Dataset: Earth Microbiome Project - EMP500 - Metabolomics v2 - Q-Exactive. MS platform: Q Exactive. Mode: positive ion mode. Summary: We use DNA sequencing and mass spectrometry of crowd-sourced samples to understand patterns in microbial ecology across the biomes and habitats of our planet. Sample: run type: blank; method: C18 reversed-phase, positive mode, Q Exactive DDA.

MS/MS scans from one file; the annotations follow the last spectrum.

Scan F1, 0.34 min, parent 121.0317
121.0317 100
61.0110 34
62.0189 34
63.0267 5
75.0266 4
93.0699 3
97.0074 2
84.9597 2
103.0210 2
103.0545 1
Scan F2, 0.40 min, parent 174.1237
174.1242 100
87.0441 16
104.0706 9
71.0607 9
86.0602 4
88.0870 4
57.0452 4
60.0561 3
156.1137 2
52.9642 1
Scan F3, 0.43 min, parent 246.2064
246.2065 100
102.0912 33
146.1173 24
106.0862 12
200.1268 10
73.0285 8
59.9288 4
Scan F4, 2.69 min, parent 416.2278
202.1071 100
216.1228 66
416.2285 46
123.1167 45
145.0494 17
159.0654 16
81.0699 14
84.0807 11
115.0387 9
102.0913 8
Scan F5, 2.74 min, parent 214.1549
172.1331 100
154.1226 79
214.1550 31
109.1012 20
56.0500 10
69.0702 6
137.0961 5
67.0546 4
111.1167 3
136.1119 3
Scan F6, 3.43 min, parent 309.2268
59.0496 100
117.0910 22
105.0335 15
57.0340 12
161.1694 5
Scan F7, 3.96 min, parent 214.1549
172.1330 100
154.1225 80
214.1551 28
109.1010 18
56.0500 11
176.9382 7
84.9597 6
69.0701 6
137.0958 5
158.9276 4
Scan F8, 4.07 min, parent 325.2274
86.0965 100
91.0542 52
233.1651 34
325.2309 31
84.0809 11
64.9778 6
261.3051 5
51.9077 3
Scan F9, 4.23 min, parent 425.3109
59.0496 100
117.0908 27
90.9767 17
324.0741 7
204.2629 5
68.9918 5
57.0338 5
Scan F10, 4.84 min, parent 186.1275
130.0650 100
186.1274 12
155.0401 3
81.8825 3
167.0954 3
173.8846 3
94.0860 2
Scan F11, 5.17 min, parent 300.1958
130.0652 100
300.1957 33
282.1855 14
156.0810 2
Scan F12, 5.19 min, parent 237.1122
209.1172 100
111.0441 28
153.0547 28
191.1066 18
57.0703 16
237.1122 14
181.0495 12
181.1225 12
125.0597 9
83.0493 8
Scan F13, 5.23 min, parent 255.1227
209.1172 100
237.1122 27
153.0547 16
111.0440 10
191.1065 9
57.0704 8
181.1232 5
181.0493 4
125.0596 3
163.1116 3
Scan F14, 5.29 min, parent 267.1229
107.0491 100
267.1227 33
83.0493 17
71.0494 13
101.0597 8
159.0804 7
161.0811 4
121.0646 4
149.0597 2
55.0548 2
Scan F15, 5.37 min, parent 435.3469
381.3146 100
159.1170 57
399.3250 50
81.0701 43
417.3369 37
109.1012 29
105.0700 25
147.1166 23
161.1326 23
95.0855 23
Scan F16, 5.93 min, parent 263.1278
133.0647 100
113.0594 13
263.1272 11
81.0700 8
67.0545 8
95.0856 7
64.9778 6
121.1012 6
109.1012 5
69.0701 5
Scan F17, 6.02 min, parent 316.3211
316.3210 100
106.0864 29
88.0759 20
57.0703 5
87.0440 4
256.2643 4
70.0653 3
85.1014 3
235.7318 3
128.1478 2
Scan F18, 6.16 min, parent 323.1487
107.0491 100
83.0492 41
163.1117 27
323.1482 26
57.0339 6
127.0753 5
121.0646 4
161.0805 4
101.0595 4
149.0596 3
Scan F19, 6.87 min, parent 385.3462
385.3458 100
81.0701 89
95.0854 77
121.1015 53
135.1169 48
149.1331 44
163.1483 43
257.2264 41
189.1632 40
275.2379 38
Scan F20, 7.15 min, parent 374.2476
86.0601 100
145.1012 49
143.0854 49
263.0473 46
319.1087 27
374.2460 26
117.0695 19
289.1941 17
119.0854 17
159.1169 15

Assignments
F1 (121.0317): Likely formula C4H8O2S ([M+H]+, ion C4H9O2S+). Class: Carboxylic acids and derivatives.
Assigned peaks: m/z 121.0317 C4H9O2S+ (precursor); m/z 103.0210 C4H7OS+; m/z 75.0266 C3H7S+; m/z 63.0267 C2H7S+; m/z 61.0110 C2H5S+
F2 (174.1237): Likely formula C7H15N3O2 ([M+H]+, ion C7H16N3O2+).
Assigned peaks: m/z 174.1242 C7H16N3O2+ (precursor); m/z 156.1137 C7H14N3O+; m/z 104.0706 C4H10NO2+; m/z 88.0870 C3H10N3+; m/z 87.0441 C4H7O2+; m/z 86.0602 C4H8NO+; m/z 71.0607 C3H7N2+; m/z 57.0452 C2H5N2+
Candidates for C7H15N3O2 [M+H]+, with the chance of each: 4-[[amino(dimethylamino)methylidene]amino]butanoic acid, CN(C)C(N)=NCCCC(=O)O 0.13; other 0.87
F3 (246.2064): Ion formula C13H28NO3+; adduct and structure open.
Assigned peaks: m/z 246.2065 C13H28NO3+ (precursor); m/z 146.1173 C7H16NO2+; m/z 106.0862 C4H12NO2+; m/z 102.0912 C5H12NO+; m/z 73.0285 C3H5O2+
F4 (416.2278): Ion formula C20H34NO8+; adduct and structure open.
Assigned peaks: m/z 416.2285 C20H34NO8+ (precursor); m/z 216.1228 C10H18NO4+; m/z 202.1071 C9H16NO4+; m/z 159.0654 C7H11O4+; m/z 145.0494 C6H9O4+; m/z 123.1167 C9H15+; m/z 115.0387 C5H7O3+; m/z 102.0913 C5H12NO+; m/z 84.0807 C5H10N+; m/z 81.0699 C6H9+
F5 (214.1549): Ion formula C10H20N3O2+; adduct and structure open.
Assigned peaks: m/z 214.1550 C10H20N3O2+ (precursor); m/z 172.1331 C9H18NO2+; m/z 154.1226 C9H16NO+; m/z 137.0961 C9H13O+; m/z 109.1012 C8H13+; m/z 69.0702 C5H9+; m/z 56.0500 C3H6N+
F6 (309.2268): Likely formula C15H32O6 ([M+H]+, ion C15H33O6+). Class: Organooxygen compounds.
Assigned peaks: m/z 117.0910 C6H13O2+; m/z 105.0335 C7H5O+; m/z 59.0496 C3H7O+; m/z 57.0340 C3H5O+
Candidates for C15H32O6 [M+H]+, with the chance of each: PPG (5), CC(O)COC(C)COC(C)COC(C)COC(C)CO 0.19; OCCCOCCCOCCCOCCCOCCCO 0.04; CC(O)COCC(C)OC(C)COCC(C)OC(C)CO 0.03; 2-[2,3-bis(1-hydroxypropan-2-yloxy)hexoxy]propan-1-ol, CCCC(OC(C)CO)C(COC(C)CO)OC(C)CO 0.03; other 0.71
F7 (214.1549): Ion formula C10H20N3O2+; adduct and structure open.
Assigned peaks: m/z 214.1551 C10H20N3O2+ (precursor); m/z 172.1330 C9H18NO2+; m/z 154.1225 C9H16NO+; m/z 137.0958 C9H13O+; m/z 109.1010 C8H13+; m/z 69.0701 C5H9+; m/z 56.0500 C3H6N+
F8 (325.2274): Ion formula C21H29N2O+; adduct and structure open. Class: Carboxylic acids and derivatives.
Assigned peaks: m/z 325.2309 C21H29N2O+ (precursor); m/z 233.1651 C14H21N2O+; m/z 91.0542 C7H7+; m/z 86.0965 C5H12N+; m/z 84.0809 C5H10N+
F9 (425.3109): Best structure, with high confidence: PPG (7), CC(O)COC(C)COC(C)COC(C)COC(C)COC(C)COC(C)CO (C21H44O8, [M+H]+). Class: Organooxygen compounds.
Assigned peaks: m/z 117.0908 C6H13O2+; m/z 59.0496 C3H7O+; m/z 57.0338 C3H5O+
Candidates for C21H44O8 [M+H]+, with the chance of each: PPG (7), CC(O)COC(C)COC(C)COC(C)COC(C)COC(C)COC(C)CO 0.95; other 0.05
F10 (186.1275): Likely formula C13H15N ([M+H]+, ion C13H16N+).
Assigned peaks: m/z 186.1274 C13H16N+ (precursor); m/z 130.0650 C9H8N+
F11 (300.1958): Ion formula C19H26NO2+; adduct and structure open.
Assigned peaks: m/z 300.1957 C19H26NO2+ (precursor); m/z 282.1855 C19H24NO+; m/z 130.0652 C9H8N+
F12 (237.1122): Ion formula C13H17O4+; adduct and structure open.
Assigned peaks: m/z 237.1122 C13H17O4+ (precursor); m/z 209.1172 C12H17O3+; m/z 191.1066 C12H15O2+; m/z 181.1225 C11H17O2+; m/z 181.0495 C9H9O4+; m/z 153.0547 C8H9O3+; m/z 125.0597 C7H9O2+; m/z 111.0441 C6H7O2+; m/z 83.0493 C5H7O+; m/z 57.0703 C4H9+
F13 (255.1227): Likely formula C13H18O5 ([M+H]+, ion C13H19O5+).
Assigned peaks: m/z 237.1122 C13H17O4+; m/z 209.1172 C12H17O3+; m/z 191.1065 C12H15O2+; m/z 181.1232 C11H17O2+; m/z 181.0493 C9H9O4+; m/z 153.0547 C8H9O3+; m/z 111.0440 C6H7O2+; m/z 57.0704 C4H9+
Candidates for C13H18O5 [M+H]+, with the chance of each: CC(=O)C(CC(=O)O)C1=C(O)CC(C)(C)CC1=O 0.26; CC1(C)CC(=O)C(=C(O)CCCC(=O)O)C(=O)C1 0.22; CC1(C)CC2(C)CC(=O)C1C(C(=O)O)C2C(=O)O 0.09; other 0.43
F14 (267.1229): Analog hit: Phomopsolid B | CC=C(C)C(=O)OC1C=CC(=O)OC1C=CC(O)C(C)O | [M+H-H2O]+ | delta -12.0000 | -C. Ion formula C14H19O5+. Treat the relationship as a lead only.
Assigned peaks: m/z 267.1227 C14H19O5+ (precursor); m/z 149.0597 C9H9O2+; m/z 121.0646 C8H9O+; m/z 107.0491 C7H7O+; m/z 101.0597 C5H9O2+; m/z 83.0493 C5H7O+; m/z 71.0494 C4H7O+; m/z 55.0548 C4H7+
F15 (435.3469): Ion formula C27H47O4+; adduct and structure open.
Assigned peaks: m/z 417.3369 C27H45O3+; m/z 399.3250 C27H43O2+; m/z 381.3146 C27H41O+; m/z 161.1326 C12H17+; m/z 159.1170 C12H15+; m/z 147.1166 C11H15+; m/z 109.1012 C8H13+; m/z 105.0700 C8H9+; m/z 95.0855 C7H11+; m/z 81.0701 C6H9+
F16 (263.1278): Ion formula C15H19O4+; adduct and structure open.
Assigned peaks: m/z 263.1272 C15H19O4+ (precursor); m/z 133.0647 C9H9O+; m/z 121.1012 C9H13+; m/z 113.0594 C6H9O2+; m/z 109.1012 C8H13+; m/z 95.0856 C7H11+; m/z 81.0700 C6H9+; m/z 69.0701 C5H9+; m/z 67.0545 C5H7+
F17 (316.3211): Ion formula C19H42NO2+; adduct and structure open.
Assigned peaks: m/z 316.3210 C19H42NO2+ (precursor); m/z 256.2643 C16H34NO+; m/z 87.0440 C4H7O2+; m/z 85.1014 C6H13+; m/z 57.0703 C4H9+
F18 (323.1487): Best formula C17H22O6 as [M+H]+; not identified further.
Assigned peaks: m/z 323.1482 C17H23O6+ (precursor); m/z 163.1117 C11H15O+; m/z 127.0753 C7H11O2+; m/z 107.0491 C7H7O+; m/z 83.0492 C5H7O+; m/z 57.0339 C3H5O+
F19 (385.3462): Ion formula C27H45O+; adduct and structure open.
Assigned peaks: m/z 385.3458 C27H45O+ (precursor); m/z 257.2264 C19H29+; m/z 189.1632 C14H21+; m/z 163.1483 C12H19+; m/z 149.1331 C11H17+; m/z 135.1169 C10H15+; m/z 121.1015 C9H13+; m/z 95.0854 C7H11+; m/z 81.0701 C6H9+
F20 (374.2476): Ion formula C26H32NO+; adduct and structure open.
Assigned peaks: m/z 374.2460 C26H32NO+ (precursor); m/z 289.1941 C22H25+; m/z 159.1169 C12H15+; m/z 145.1012 C11H13+; m/z 143.0854 C11H11+; m/z 119.0854 C9H11+; m/z 117.0695 C9H9+; m/z 86.0601 C4H8NO+
